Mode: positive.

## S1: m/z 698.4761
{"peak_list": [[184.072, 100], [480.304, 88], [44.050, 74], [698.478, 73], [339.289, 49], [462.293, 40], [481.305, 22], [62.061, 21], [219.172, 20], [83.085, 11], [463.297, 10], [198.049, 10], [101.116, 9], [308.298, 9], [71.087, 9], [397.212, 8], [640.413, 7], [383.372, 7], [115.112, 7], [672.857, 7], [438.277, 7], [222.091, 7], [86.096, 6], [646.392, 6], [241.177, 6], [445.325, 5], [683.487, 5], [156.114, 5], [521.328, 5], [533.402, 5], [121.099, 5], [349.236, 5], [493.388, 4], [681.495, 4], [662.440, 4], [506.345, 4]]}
PC 30:4, C38H68NO8P, [M+H]+; phosphatidylcholine by its class-specific fragments. Only the total of carbons and double bonds is known.
Peak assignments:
- 698.478: precursor
- 493.388: C30H53O5+
- 438.277: C24H41NO4P+
- 397.212: C21H34O5P+
- 349.236: C21H33O4+
- 339.289: C21H39O3+
- 222.091: C15H12NO+
- 184.072: C9H12O4+•
- 115.112: C7H15O+
- 86.096: C5H12N+
- 83.085: C6H11+
- 62.061: C2H8NO+
- 44.050: C2H6N+

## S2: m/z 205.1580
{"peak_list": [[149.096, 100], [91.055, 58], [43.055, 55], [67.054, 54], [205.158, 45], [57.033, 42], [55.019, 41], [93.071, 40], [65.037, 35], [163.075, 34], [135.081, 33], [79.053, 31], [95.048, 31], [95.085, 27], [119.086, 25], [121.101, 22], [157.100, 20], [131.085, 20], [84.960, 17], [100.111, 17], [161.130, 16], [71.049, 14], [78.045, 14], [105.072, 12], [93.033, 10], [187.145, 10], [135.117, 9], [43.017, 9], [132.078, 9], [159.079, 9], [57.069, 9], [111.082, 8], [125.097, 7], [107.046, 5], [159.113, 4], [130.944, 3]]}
The ion is C14H21O+.
Peak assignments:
- 205.158: precursor
- 149.096: C10H13O+ (loss of C4H8)
- 135.117: C10H15+ (loss of C4H6O)
- 135.081: C9H11O+ (loss of C5H10)
- 131.085: C10H11+ (loss of C4H10O)
- 125.097: C8H13O+ (loss of C6H8)
- 121.101: C9H13+ (loss of C5H8O)
- 119.086: C9H11+ (loss of C5H10O)
- 95.085: C7H11+
- 95.048: C6H7O+
- 93.033: C6H5O+
- 91.055: C7H7+
- 71.049: C4H7O+
- 67.054: C5H7+
- 57.033: C3H5O+
- 55.019: C3H3O+
- 43.017: C2H3O+

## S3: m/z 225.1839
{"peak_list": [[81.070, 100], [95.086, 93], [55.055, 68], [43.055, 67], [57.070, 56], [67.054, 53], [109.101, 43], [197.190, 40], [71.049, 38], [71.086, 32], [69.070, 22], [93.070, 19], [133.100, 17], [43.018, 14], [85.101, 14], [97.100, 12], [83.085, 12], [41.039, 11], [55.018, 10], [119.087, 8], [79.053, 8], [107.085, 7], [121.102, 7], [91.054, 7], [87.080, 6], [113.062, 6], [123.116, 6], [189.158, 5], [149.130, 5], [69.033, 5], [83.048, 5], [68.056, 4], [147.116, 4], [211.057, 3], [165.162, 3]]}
The ion is C14H25O2+.
Peak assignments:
- 197.190: C13H25O+ (loss of CO)
- 123.116: C9H15+
- 109.101: C8H13+
- 107.085: C8H11+
- 97.100: C7H13+
- 95.086: C7H11+
- 93.070: C7H9+
- 91.054: C7H7+
- 87.080: C5H11O+
- 85.101: C6H13+
- 83.085: C6H11+
- 81.070: C6H9+
- 79.053: C6H7+
- 71.086: C5H11+
- 71.049: C4H7O+
- 69.070: C5H9+
- 69.033: C4H5O+
- 67.054: C5H7+
- 57.070: C4H9+
- 55.055: C4H7+
- 55.018: C3H3O+
- 43.055: C3H7+
- 43.018: C2H3O+
- 41.039: C3H5+

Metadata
Source: Homo sapiens
Mass spectrometer: 6545 Q-TOF LC/MS
Project: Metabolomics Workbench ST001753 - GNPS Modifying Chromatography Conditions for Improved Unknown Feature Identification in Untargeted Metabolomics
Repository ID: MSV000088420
